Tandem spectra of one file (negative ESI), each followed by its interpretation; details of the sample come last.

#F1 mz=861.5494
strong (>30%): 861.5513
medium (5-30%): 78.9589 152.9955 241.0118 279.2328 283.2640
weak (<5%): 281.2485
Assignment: Fragments are those of a phosphatidylinositol. Mass fits PI 36:2, C45H83O13P, as [M-H]-. Only the total of carbons and double bonds is known.
Assigned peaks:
m/z 78.9589 O3P-
m/z 152.9955 C3H6O5P-
m/z 241.0118 C6H10O8P-
m/z 279.2328 C18H31O2-
m/z 281.2485 C18H33O2-
m/z 283.2640 C18H35O2-
m/z 861.5513 C45H82O13P- (precursor)

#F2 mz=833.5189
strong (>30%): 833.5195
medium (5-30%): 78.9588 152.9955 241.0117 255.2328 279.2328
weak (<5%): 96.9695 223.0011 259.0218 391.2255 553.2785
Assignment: Lipid: PI 16:0_18:2 (C43H79O13P, [M-H]-).
Assigned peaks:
m/z 78.9588 O3P-
m/z 96.9695 H2O4P-
m/z 152.9955 C3H6O5P-
m/z 223.0011 C6H8O7P-
m/z 241.0117 C6H10O8P-
m/z 255.2328 C16H31O2-
m/z 259.0218 C6H12O9P-
m/z 279.2328 C18H31O2-
m/z 391.2255 C19H36O6P-
m/z 553.2785 C25H46O11P-
m/z 833.5195 C43H78O13P- (precursor)

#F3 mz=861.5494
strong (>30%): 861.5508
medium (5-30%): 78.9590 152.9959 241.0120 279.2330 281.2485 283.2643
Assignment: Head-group and chain ions give phosphatidylinositol: PI 18:0_18:2, C45H83O13P, [M-H]-. Double-bond positions are not determined.
Assigned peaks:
m/z 78.9590 O3P-
m/z 152.9959 C3H6O5P-
m/z 241.0120 C6H10O8P-
m/z 279.2330 C18H31O2-
m/z 281.2485 C18H33O2-
m/z 283.2643 C18H35O2-
m/z 861.5508 C45H82O13P- (precursor)

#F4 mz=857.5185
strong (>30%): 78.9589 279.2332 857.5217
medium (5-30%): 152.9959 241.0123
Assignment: Likely formula C45H79O13P ([M-H]-, ion C45H78O13P-). Class: Glycerophospholipids.
Assigned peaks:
m/z 78.9589 O3P-
m/z 152.9959 C3H6O5P-
m/z 241.0123 C6H10O8P-
m/z 279.2332 C18H31O2-
m/z 857.5217 C45H78O13P- (precursor)

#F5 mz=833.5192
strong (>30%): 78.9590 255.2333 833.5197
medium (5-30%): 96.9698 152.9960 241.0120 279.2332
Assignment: Level 3: PI 16:0_18:2 | C43H79O13P | [M-H]-. Double-bond positions are not determined.
Assigned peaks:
m/z 78.9590 O3P-
m/z 96.9698 H2O4P-
m/z 152.9960 C3H6O5P-
m/z 241.0120 C6H10O8P-
m/z 255.2333 C16H31O2-
m/z 279.2332 C18H31O2-
m/z 833.5197 C43H78O13P- (precursor)

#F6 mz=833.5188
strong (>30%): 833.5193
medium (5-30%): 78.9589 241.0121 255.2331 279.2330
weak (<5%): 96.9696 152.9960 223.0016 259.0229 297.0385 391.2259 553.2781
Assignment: Level 3: PI 16:0_18:2 | C43H79O13P | [M-H]-.
Assigned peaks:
m/z 78.9589 O3P-
m/z 96.9696 H2O4P-
m/z 152.9960 C3H6O5P-
m/z 223.0016 C6H8O7P-
m/z 241.0121 C6H10O8P-
m/z 255.2331 C16H31O2-
m/z 259.0229 C6H12O9P-
m/z 279.2330 C18H31O2-
m/z 297.0385 C9H14O9P-
m/z 391.2259 C19H36O6P-
m/z 553.2781 C25H46O11P-
m/z 833.5193 C43H78O13P- (precursor)

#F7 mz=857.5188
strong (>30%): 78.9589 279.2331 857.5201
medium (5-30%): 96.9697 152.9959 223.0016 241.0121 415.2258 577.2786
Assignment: phosphatidylinositol; PI 18:2_18:2; C45H79O13P; [M-H]-.
Assigned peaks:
m/z 78.9589 O3P-
m/z 96.9697 H2O4P-
m/z 152.9959 C3H6O5P-
m/z 223.0016 C6H8O7P-
m/z 241.0121 C6H10O8P-
m/z 279.2331 C18H31O2-
m/z 415.2258 C21H36O6P-
m/z 577.2786 C27H46O11P-
m/z 857.5201 C45H78O13P- (precursor)

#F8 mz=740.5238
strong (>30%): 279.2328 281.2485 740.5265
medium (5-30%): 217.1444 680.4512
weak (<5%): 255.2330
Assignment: Likely formula C41H76NO8P ([M-H]-, ion C41H75NO8P-). Class: Glycerophospholipids.
Assigned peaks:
m/z 217.1444 C11H21O4-
m/z 255.2330 C16H31O2-
m/z 279.2328 C18H31O2-
m/z 281.2485 C18H33O2-
m/z 740.5265 C41H75NO8P- (precursor)

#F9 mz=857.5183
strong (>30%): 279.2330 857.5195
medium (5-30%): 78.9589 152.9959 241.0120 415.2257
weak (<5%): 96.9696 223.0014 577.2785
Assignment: [M-H]- of PI 18:2_18:2, C45H79O13P (rule-based lipid annotation).
Assigned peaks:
m/z 78.9589 O3P-
m/z 96.9696 H2O4P-
m/z 152.9959 C3H6O5P-
m/z 223.0014 C6H8O7P-
m/z 241.0120 C6H10O8P-
m/z 279.2330 C18H31O2-
m/z 415.2257 C21H36O6P-
m/z 577.2785 C27H46O11P-
m/z 857.5195 C45H78O13P- (precursor)

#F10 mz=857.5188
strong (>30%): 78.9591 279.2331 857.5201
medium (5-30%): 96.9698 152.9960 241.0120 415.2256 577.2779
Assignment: Lipid: PI 18:2_18:2 (C45H79O13P, [M-H]-). Chain lengths come from the fragments; sn-positions and double-bond positions are open.
Assigned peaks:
m/z 78.9591 O3P-
m/z 96.9698 H2O4P-
m/z 152.9960 C3H6O5P-
m/z 241.0120 C6H10O8P-
m/z 279.2331 C18H31O2-
m/z 415.2256 C21H36O6P-
m/z 577.2779 C27H46O11P-
m/z 857.5201 C45H78O13P- (precursor)

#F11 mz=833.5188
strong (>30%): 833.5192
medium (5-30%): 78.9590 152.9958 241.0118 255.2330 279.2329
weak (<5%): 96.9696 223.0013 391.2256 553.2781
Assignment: Level 3: PI 16:0_18:2 | C43H79O13P | [M-H]-.
Assigned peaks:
m/z 78.9590 O3P-
m/z 96.9696 H2O4P-
m/z 152.9958 C3H6O5P-
m/z 223.0013 C6H8O7P-
m/z 241.0118 C6H10O8P-
m/z 255.2330 C16H31O2-
m/z 279.2329 C18H31O2-
m/z 391.2256 C19H36O6P-
m/z 553.2781 C25H46O11P-
m/z 833.5192 C43H78O13P- (precursor)

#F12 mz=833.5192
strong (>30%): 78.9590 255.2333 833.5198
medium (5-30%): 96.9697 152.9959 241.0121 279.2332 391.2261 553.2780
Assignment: PI 16:0_18:2, C43H79O13P, [M-H]-; phosphatidylinositol by its class-specific fragments.
Assigned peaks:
m/z 78.9590 O3P-
m/z 96.9697 H2O4P-
m/z 152.9959 C3H6O5P-
m/z 241.0121 C6H10O8P-
m/z 255.2333 C16H31O2-
m/z 279.2332 C18H31O2-
m/z 391.2261 C19H36O6P-
m/z 553.2780 C25H46O11P-
m/z 833.5198 C43H78O13P- (precursor)
